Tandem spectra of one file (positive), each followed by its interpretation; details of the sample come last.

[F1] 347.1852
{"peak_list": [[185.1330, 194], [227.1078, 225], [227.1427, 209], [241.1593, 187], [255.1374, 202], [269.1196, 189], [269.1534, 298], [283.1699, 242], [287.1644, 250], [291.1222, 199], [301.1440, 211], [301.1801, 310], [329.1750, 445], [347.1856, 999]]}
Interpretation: The ion is C20H27O5+. RT = 8.1 min.
Assigned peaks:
  185.1330 C14H17+
  227.1427 C16H19O+
  241.1593 C17H21O+
  255.1374 C17H19O2+
  269.1534 C18H21O2+
  283.1699 C19H23O2+
  287.1644 C18H23O3+
  291.1222 C16H19O5+
  301.1440 C18H21O4+
  301.1801 C19H25O3+
  329.1750 C20H25O4+
  347.1856 C20H27O5+ (precursor)

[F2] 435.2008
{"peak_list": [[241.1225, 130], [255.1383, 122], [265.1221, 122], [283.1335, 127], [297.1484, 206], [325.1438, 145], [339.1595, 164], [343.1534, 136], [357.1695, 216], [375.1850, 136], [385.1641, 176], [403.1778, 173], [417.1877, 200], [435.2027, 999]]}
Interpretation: Likely formula C23H30O8 ([M+H]+, ion C23H31O8+). RT = 8.1 min.
Assigned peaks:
  241.1225 C16H17O2+
  255.1383 C17H19O2+
  283.1335 C18H19O3+
  297.1484 C19H21O3+
  325.1438 C20H21O4+
  339.1595 C21H23O4+
  343.1534 C20H23O5+
  357.1695 C21H25O5+
  385.1641 C22H25O6+
  435.2027 C23H31O8+ (precursor)

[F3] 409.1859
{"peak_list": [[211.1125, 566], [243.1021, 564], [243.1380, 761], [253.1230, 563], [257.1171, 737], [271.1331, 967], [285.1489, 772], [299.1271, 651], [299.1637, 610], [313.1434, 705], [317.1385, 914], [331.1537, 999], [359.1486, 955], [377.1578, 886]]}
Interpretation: No confident match or formula. RT = 8.2 min

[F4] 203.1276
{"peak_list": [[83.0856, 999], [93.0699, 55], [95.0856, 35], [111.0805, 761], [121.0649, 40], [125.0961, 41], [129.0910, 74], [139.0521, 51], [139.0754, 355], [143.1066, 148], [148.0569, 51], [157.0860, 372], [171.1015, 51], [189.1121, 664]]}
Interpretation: Likely formula C10H18O4 ([M+H]+, ion C10H19O4+). RT = 8.2 min.
Ranked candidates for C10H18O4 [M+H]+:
  8-ethoxy-8-oxooctanoic acid, CCOC(=O)CCCCCCC(=O)O: 18%
  Dimethyl suberate, COC(=O)CCCCCCC(=O)OC: 13%
  Sebacic acid, O=C(O)CCCCCCCCC(=O)O: 9%
  COC(=O)CCCCCCCC(=O)O: 8%
  none of these: 52%
Assigned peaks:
  83.0856 C6H11+
  93.0699 C7H9+
  111.0805 C7H11O+
  125.0961 C8H13O+
  129.0910 C7H13O2+
  139.0754 C8H11O2+
  143.1066 C8H15O2+
  157.0860 C8H13O3+
  171.1015 C9H15O3+
  189.1121 C9H17O4+

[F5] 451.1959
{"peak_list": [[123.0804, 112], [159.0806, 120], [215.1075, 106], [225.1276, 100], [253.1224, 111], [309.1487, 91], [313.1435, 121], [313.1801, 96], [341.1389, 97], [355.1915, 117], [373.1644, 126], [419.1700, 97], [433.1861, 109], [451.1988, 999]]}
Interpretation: The ion is C23H31O9+. RT = 8.3 min.
Assigned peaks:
  123.0804 C8H11O+
  159.0806 C11H11O+
  215.1075 C14H15O2+
  225.1276 C16H17O+
  253.1224 C17H17O2+
  309.1487 C20H21O3+
  313.1435 C19H21O4+
  313.1801 C20H25O3+
  341.1389 C20H21O5+
  373.1644 C21H25O6+
  419.1700 C22H27O8+
  433.1861 C23H29O8+
  451.1988 C23H31O9+ (precursor)

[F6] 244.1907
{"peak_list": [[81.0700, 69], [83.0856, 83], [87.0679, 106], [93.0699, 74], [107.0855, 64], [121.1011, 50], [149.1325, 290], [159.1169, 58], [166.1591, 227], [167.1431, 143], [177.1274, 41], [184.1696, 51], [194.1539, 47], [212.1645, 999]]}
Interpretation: Likely formula C13H25NO3 ([M+H]+, ion C13H26NO3+). Class: Fatty Acyls. RT = 8.3 min.
Assigned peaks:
  81.0700 C6H9+
  83.0856 C6H11+
  93.0699 C7H9+
  107.0855 C8H11+
  121.1011 C9H13+
  149.1325 C11H17+
  159.1169 C12H15+
  166.1591 C11H20N+
  167.1431 C11H19O+
  177.1274 C12H17O+
  184.1696 C11H22NO+
  194.1539 C12H20NO+
  212.1645 C12H22NO2+

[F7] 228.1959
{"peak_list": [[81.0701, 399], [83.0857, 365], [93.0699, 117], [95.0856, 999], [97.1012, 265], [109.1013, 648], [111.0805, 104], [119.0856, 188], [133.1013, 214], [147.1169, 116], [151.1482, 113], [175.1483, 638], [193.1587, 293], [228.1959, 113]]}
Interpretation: The ion is C13H26NO2+. Class: Fatty Acyls. RT = 8.3 min.
Assigned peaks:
  81.0701 C6H9+
  83.0857 C6H11+
  93.0699 C7H9+
  95.0856 C7H11+
  97.1012 C7H13+
  109.1013 C8H13+
  111.0805 C7H11O+
  119.0856 C9H11+
  133.1013 C10H13+
  147.1169 C11H15+
  151.1482 C11H19+
  175.1483 C13H19+
  193.1587 C13H21O+
  228.1959 C13H26NO2+ (precursor)

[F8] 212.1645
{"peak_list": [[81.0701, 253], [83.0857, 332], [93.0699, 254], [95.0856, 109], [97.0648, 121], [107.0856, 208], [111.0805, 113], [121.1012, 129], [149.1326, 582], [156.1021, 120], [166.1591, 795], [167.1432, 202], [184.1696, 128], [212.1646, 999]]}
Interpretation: The ion is C12H22NO2+. Co-elutes with F6, which gives this ion as a fragment: possibly formed in the source. RT = 8.3 min.
Assigned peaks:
  81.0701 C6H9+
  83.0857 C6H11+
  93.0699 C7H9+
  95.0856 C7H11+
  97.0648 C6H9O+
  107.0856 C8H11+
  111.0805 C7H11O+
  121.1012 C9H13+
  149.1326 C11H17+
  156.1021 C8H14NO2+
  166.1591 C11H20N+
  167.1432 C11H19O+
  184.1696 C11H22NO+
  212.1646 C12H22NO2+ (precursor)

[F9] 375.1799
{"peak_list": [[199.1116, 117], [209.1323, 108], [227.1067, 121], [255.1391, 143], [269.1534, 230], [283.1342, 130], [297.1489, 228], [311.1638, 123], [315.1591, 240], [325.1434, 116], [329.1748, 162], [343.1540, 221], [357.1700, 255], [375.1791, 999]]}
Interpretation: The ion is C21H27O6+. RT = 8.3 min.
Assigned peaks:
  199.1116 C14H15O+
  209.1323 C16H17+
  227.1067 C15H15O2+
  269.1534 C18H21O2+
  297.1489 C19H21O3+
  311.1638 C20H23O3+
  315.1591 C19H23O4+
  325.1434 C20H21O4+
  329.1748 C20H25O4+
  343.1540 C20H23O5+
  357.1700 C21H25O5+
  375.1791 C21H27O6+ (precursor)

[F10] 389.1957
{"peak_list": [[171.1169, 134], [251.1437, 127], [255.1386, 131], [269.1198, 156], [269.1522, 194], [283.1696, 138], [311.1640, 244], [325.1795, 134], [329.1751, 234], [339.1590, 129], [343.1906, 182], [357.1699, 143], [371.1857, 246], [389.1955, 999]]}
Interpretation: The ion is C22H29O6+. RT = 8.4 min.
Assigned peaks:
  171.1169 C13H15+
  251.1437 C18H19O+
  255.1386 C17H19O2+
  283.1696 C19H23O2+
  311.1640 C20H23O3+
  325.1795 C21H25O3+
  329.1751 C20H25O4+
  339.1590 C21H23O4+
  343.1906 C21H27O4+
  357.1699 C21H25O5+
  371.1857 C22H27O5+
  389.1955 C22H29O6+ (precursor)

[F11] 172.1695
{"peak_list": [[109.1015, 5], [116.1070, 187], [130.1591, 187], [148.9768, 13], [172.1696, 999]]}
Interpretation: Likely formula C10H21NO ([M+H]+, ion C10H22NO+). RT = 8.4 min.
Ranked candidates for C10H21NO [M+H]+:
  N,N-Dibutylacetamide, CCCCN(CCCC)C(C)=O: 17%
  none of these: 83%
Assigned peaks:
  116.1070 C6H14NO+
  130.1591 C8H20N+
  172.1696 C10H22NO+ (precursor)

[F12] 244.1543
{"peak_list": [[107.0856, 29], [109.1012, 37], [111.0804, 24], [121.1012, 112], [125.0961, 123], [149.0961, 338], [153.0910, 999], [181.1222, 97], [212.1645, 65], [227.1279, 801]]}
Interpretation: The ion is C12H22NO4+. RT = 8.4 min.
Assigned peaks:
  121.1012 C9H13+
  125.0961 C8H13O+
  149.0961 C10H13O+
  153.0910 C9H13O2+
  181.1222 C11H17O2+
  227.1279 C12H19O4+

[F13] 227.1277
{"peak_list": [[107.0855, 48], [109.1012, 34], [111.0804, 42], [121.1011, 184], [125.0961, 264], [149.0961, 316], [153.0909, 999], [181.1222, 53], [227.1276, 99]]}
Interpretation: The ion is C12H19O4+. RT = 8.5 min.
Assigned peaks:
  107.0855 C8H11+
  111.0804 C7H11O+
  121.1011 C9H13+
  125.0961 C8H13O+
  149.0961 C10H13O+
  153.0909 C9H13O2+
  181.1222 C11H17O2+
  227.1276 C12H19O4+ (precursor)

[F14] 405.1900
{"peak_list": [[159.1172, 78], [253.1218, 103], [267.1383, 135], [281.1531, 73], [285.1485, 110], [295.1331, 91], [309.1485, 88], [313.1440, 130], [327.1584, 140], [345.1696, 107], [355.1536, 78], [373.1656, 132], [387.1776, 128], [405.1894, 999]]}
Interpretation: The ion is C22H29O7+. RT = 8.5 min.
Assigned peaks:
  159.1172 C12H15+
  253.1218 C17H17O2+
  267.1383 C18H19O2+
  281.1531 C19H21O2+
  285.1485 C18H21O3+
  295.1331 C19H19O3+
  309.1485 C20H21O3+
  313.1440 C19H21O4+
  327.1584 C20H23O4+
  345.1696 C20H25O5+
  355.1536 C21H23O5+
  373.1656 C21H25O6+
  405.1894 C22H29O7+ (precursor)

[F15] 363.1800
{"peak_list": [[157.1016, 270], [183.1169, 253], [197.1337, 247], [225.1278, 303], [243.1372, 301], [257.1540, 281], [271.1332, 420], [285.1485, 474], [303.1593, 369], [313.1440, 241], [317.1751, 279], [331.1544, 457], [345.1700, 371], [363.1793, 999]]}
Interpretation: Likely formula C20H26O6 ([M+H]+, ion C20H27O6+). RT = 8.5 min.
Assigned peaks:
  157.1016 C12H13+
  183.1169 C14H15+
  225.1278 C16H17O+
  243.1372 C16H19O2+
  257.1540 C17H21O2+
  271.1332 C17H19O3+
  285.1485 C18H21O3+
  303.1593 C18H23O4+
  313.1440 C19H21O4+
  317.1751 C19H25O4+
  331.1544 C19H23O5+
  345.1700 C20H25O5+
  363.1793 C20H27O6+ (precursor)

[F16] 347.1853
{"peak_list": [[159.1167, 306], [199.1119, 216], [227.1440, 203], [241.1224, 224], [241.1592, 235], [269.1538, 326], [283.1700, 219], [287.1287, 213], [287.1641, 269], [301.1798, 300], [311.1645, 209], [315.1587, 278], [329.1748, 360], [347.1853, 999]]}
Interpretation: The ion is C20H27O5+. RT = 8.7 min.
Assigned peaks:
  159.1167 C12H15+
  199.1119 C14H15O+
  227.1440 C16H19O+
  241.1224 C16H17O2+
  241.1592 C17H21O+
  269.1538 C18H21O2+
  283.1700 C19H23O2+
  287.1287 C17H19O4+
  287.1641 C18H23O3+
  301.1798 C19H25O3+
  311.1645 C20H23O3+
  315.1587 C19H23O4+
  329.1748 C20H25O4+
  347.1853 C20H27O5+ (precursor)

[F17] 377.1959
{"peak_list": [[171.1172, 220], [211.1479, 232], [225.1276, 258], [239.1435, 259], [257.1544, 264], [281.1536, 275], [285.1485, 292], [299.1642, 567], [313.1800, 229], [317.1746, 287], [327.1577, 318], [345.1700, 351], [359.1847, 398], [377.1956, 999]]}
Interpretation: Likely formula C21H28O6 ([M+H]+, ion C21H29O6+). RT = 8.7 min.
Assigned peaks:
  171.1172 C13H15+
  211.1479 C16H19+
  225.1276 C16H17O+
  239.1435 C17H19O+
  257.1544 C17H21O2+
  281.1536 C19H21O2+
  285.1485 C18H21O3+
  299.1642 C19H23O3+
  313.1800 C20H25O3+
  317.1746 C19H25O4+
  345.1700 C20H25O5+
  359.1847 C21H27O5+
  377.1956 C21H29O6+ (precursor)

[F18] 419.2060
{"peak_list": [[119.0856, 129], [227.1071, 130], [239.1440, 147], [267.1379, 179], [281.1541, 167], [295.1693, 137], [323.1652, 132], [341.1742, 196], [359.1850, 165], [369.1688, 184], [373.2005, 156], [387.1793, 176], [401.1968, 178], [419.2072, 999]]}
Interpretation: The ion is C23H31O7+. RT = 8.7 min.
Assigned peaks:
  119.0856 C9H11+
  227.1071 C15H15O2+
  239.1440 C17H19O+
  267.1379 C18H19O2+
  281.1541 C19H21O2+
  295.1693 C20H23O2+
  323.1652 C21H23O3+
  341.1742 C21H25O4+
  359.1850 C21H27O5+
  369.1688 C22H25O5+
  373.2005 C22H29O5+
  387.1793 C22H27O6+
  401.1968 C23H29O6+
  419.2072 C23H31O7+ (precursor)

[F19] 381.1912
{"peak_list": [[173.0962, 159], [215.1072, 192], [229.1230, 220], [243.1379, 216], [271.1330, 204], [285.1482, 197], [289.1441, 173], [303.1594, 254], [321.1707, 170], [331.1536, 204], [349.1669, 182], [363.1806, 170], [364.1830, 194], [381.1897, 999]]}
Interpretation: Likely formula C20H28O7 ([M+H]+, ion C20H29O7+). RT = 8.7 min.
Assigned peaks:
  173.0962 C12H13O+
  215.1072 C14H15O2+
  229.1230 C15H17O2+
  243.1379 C16H19O2+
  271.1330 C17H19O3+
  285.1482 C18H21O3+
  289.1441 C17H21O4+
  303.1594 C18H23O4+
  321.1707 C18H25O5+
  331.1536 C19H23O5+
  363.1806 C20H27O6+
  381.1897 C20H29O7+ (precursor)

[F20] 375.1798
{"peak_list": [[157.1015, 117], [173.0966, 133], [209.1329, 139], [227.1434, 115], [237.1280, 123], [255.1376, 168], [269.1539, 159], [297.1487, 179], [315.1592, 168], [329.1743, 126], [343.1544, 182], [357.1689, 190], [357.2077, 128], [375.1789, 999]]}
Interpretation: The ion is C21H27O6+. RT = 8.8 min.
Assigned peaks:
  157.1015 C12H13+
  173.0966 C12H13O+
  209.1329 C16H17+
  227.1434 C16H19O+
  237.1280 C17H17O+
  255.1376 C17H19O2+
  269.1539 C18H21O2+
  297.1487 C19H21O3+
  315.1592 C19H23O4+
  329.1743 C20H25O4+
  343.1544 C20H23O5+
  357.1689 C21H25O5+
  375.1789 C21H27O6+ (precursor)

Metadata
Source given for the study: environmental samples
MS platform: Q Exactive
Run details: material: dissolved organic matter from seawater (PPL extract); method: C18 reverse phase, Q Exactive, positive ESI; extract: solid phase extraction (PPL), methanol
Project: Lab ETNP 2017 and 2018
Tags: DOM, marine metabolomes
MassIVE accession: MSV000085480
